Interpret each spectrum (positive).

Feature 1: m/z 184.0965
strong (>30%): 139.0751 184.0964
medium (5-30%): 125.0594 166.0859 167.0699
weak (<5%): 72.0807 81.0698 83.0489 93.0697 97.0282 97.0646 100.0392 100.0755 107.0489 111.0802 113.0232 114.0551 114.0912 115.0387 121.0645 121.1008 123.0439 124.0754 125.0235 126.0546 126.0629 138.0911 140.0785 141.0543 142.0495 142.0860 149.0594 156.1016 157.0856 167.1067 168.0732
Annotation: C9H14NO3+; most likely C9H13NO3 as [M+H]+. No structure assigned. (p = 0.93). Retention 5.0 min.
Assigned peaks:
72.0807 C4H10N+
97.0646 C6H9O+ (C3H5NO2 lost)
111.0802 C7H11O+ (C2H3NO2 lost)
121.0645 C8H9O+ (CH5NO2 lost)
124.0754 C7H10NO+ (C2H4O2 lost)
125.0594 C7H9O2+ (C2H5NO lost)
139.0751 C8H11O2+ (CH3NO lost)
142.0495 C6H8NO3+ (C3H6 lost)
142.0860 C7H12NO2+ (C2H2O lost)
157.0856 C8H13O3+ (HCN lost)
166.0859 C9H12NO2+ (H2O lost)
167.0699 C9H11O3+ (NH3 lost)
184.0964 C9H14NO3+ (precursor)
Chance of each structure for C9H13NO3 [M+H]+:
3-Aipta, CC(=O)C1=C(O)C(C(C)C)NC1=O: 15%
not listed: 85%

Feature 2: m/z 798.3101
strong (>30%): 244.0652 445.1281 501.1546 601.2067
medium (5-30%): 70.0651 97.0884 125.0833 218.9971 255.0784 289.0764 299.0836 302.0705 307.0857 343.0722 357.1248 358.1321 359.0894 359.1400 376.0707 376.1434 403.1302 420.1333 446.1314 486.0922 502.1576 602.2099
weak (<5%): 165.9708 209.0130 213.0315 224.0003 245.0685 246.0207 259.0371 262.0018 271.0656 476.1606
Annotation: Unknown. Retention 5.0 min.

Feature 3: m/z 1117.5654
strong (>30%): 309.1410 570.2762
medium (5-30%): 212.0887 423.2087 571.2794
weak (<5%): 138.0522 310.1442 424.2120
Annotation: Not annotated. Retention 5.1 min.

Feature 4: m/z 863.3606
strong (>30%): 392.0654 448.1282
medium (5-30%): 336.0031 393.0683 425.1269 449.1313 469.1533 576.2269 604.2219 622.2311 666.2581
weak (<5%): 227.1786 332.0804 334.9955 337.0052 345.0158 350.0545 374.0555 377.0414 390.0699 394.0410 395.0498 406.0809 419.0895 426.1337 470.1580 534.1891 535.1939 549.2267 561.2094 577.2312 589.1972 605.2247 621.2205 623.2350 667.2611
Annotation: No confident match or formula. Retention 5.1 min.

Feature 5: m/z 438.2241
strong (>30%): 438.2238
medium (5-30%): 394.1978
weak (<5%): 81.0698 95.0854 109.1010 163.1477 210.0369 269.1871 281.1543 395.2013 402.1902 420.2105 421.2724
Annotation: C24H33NNaO5+; most likely C24H33NO5 as [M+Na]+. No structure assigned. (p = 0.96). Retention 5.1 min.
Assigned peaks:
210.0369 C7H9NNaO5+
394.1978 C22H29NNaO4+ (C2H4O lost)
438.2238 C24H33NNaO5+ (precursor)

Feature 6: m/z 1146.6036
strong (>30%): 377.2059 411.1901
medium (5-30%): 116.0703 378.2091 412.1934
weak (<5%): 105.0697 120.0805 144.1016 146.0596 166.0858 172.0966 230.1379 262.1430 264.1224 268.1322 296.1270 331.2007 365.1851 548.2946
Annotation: Not annotated. Retention 5.1 min.

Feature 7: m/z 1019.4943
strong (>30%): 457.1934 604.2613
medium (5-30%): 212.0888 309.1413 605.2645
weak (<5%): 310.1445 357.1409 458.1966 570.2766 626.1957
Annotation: No confident match or formula. Retention 5.1 min.

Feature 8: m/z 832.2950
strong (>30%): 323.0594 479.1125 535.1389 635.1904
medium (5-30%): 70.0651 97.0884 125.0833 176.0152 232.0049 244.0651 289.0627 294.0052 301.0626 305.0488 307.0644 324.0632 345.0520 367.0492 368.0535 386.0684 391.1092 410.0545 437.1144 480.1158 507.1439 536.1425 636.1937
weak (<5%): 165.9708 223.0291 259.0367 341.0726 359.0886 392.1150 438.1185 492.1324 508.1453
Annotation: Unknown. Retention 5.1 min.

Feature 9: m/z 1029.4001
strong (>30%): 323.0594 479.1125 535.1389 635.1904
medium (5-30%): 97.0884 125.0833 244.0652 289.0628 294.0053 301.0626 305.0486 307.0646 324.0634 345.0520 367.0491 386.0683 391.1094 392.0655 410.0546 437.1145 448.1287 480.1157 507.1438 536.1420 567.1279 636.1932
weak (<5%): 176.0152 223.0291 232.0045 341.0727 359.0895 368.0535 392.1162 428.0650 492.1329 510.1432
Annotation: Not annotated. Retention 5.2 min.

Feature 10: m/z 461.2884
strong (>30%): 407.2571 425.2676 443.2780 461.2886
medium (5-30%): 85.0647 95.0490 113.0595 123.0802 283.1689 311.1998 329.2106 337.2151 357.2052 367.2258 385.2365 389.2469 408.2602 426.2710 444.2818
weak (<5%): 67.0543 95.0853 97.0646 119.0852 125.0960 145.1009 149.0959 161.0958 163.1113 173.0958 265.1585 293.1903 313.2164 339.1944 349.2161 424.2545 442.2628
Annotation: Composition C27H41O6+; not identified further. Likely class: Steroids and steroid derivatives. (p = 0.98). Retention 5.2 min.
Assigned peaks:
67.0543 C5H7+
85.0647 C5H9O+
95.0490 C6H7O+
113.0595 C6H9O2+
123.0802 C8H11O+
173.0958 C12H13O+
283.1689 C19H23O2+
311.1998 C21H27O2+
313.2164 C21H29O2+
329.2106 C21H29O3+
357.2052 C22H29O4+
367.2258 C24H31O3+ (C3H10O3 lost)
385.2365 C24H33O4+ (C3H8O2 lost)
389.2469 C27H33O2+ (H8O4 lost)
407.2571 C27H35O3+ (3 H2O lost)
425.2676 C27H37O4+ (2 H2O lost)
443.2780 C27H39O5+ (H2O lost)
461.2886 C27H41O6+ (precursor)

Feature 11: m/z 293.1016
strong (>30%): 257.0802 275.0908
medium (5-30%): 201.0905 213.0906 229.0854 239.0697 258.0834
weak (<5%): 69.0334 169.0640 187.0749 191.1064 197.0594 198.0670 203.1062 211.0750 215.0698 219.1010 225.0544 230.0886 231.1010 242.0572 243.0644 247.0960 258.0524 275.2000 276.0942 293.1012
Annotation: [M+H]+ of Altenuene (C15H16O6); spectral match. OC1CC2(C)OC(=O)c3c(O)cc(OC)cc3C2=CC1O. Class: Benzopyrans. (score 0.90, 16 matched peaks). Retention 5.2 min.
Assigned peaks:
69.0334 C4H5O+
169.0640 C12H9O+
191.1064 C12H15O2+
197.0594 C13H9O2+ (C2H8O4 lost)
201.0905 C13H13O2+ (C2H4O4 lost)
203.1062 C13H15O2+ (C2H2O4 lost)
211.0750 C14H11O2+ (CH6O4 lost)
213.0906 C14H13O2+ (CH4O4 lost)
215.0698 C13H11O3+ (C2H6O3 lost)
225.0544 C14H9O3+ (CH8O3 lost)
229.0854 C14H13O3+ (CH2O2 + H2O lost)
231.1010 C14H15O3+ (CH2O3 lost)
239.0697 C15H11O3+ (3 H2O lost)
257.0802 C15H13O4+ (2 H2O lost)
275.0908 C15H15O5+ (H2O lost)
293.1012 C15H17O6+ (precursor)

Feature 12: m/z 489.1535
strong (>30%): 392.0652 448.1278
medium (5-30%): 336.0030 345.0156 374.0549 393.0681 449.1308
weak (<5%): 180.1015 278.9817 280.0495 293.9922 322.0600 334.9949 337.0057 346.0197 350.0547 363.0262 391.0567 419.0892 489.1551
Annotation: No confident match or formula. Retention 5.2 min.

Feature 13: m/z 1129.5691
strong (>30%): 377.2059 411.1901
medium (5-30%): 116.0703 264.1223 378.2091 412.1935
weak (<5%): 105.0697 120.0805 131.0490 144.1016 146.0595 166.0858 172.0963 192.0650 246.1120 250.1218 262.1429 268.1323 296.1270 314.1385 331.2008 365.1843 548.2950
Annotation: Unknown. Retention 5.2 min.

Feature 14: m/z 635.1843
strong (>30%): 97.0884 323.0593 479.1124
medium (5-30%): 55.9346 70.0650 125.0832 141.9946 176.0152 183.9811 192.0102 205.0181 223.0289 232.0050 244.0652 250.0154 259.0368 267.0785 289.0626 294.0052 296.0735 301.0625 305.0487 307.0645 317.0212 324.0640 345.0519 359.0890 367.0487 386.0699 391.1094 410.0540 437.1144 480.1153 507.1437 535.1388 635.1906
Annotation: No annotation. Retention 5.2 min.

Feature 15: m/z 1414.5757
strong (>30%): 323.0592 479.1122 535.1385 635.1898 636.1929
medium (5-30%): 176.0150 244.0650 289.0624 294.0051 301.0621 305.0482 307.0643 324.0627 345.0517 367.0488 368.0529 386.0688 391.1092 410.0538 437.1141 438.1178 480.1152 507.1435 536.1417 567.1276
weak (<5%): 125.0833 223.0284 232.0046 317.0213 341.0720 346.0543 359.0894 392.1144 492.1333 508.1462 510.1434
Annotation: Not annotated. Retention 5.2 min.

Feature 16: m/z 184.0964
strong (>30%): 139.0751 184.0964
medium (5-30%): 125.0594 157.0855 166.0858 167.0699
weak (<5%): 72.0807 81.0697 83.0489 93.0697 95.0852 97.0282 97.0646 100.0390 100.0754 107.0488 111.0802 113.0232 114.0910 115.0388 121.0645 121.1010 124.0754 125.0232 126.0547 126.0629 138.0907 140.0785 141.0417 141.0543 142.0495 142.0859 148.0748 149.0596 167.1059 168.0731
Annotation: C9H14NO3+; most likely C9H13NO3 as [M+H]+. No structure assigned. (p = 0.93). Retention 5.2 min.
Assigned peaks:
72.0807 C4H10N+
83.0489 C5H7O+
97.0646 C6H9O+ (C3H5NO2 lost)
111.0802 C7H11O+ (C2H3NO2 lost)
121.0645 C8H9O+ (CH5NO2 lost)
124.0754 C7H10NO+ (C2H4O2 lost)
125.0232 C6H5O3+ (C3H9N lost)
125.0594 C7H9O2+ (C2H5NO lost)
139.0751 C8H11O2+ (CH3NO lost)
142.0495 C6H8NO3+ (C3H6 lost)
142.0859 C7H12NO2+ (C2H2O lost)
157.0855 C8H13O3+ (HCN lost)
166.0858 C9H12NO2+ (H2O lost)
167.0699 C9H11O3+ (NH3 lost)
184.0964 C9H14NO3+ (precursor)
Chance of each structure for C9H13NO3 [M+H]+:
3-Aipta, CC(=O)C1=C(O)C(C(C)C)NC1=O: 15%
not listed: 85%

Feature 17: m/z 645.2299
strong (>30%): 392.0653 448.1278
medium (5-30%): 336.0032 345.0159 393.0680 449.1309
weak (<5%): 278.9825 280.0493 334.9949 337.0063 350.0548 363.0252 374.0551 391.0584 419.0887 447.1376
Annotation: Unassigned. Retention 5.2 min.

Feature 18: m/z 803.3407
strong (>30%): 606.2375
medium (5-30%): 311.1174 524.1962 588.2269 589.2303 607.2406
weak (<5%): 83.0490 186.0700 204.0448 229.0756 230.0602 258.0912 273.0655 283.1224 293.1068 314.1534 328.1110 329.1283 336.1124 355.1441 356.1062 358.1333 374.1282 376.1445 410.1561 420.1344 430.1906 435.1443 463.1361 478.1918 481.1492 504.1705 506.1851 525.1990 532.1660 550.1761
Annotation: No confident match or formula. Retention 5.2 min.

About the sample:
Sample origin: Alternaria
Mass spectrometer: Q Exactive
Study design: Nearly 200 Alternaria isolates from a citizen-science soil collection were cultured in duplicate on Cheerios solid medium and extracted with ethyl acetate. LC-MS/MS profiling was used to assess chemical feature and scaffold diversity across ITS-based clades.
Material: fungal culture extract
Extract: ethyl acetate
Method: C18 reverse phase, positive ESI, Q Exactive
Time: 3 weeks
Project: Chemical and Genetic Fungal Diversity
Keywords: LCMS, ALTERNARIA
MassIVE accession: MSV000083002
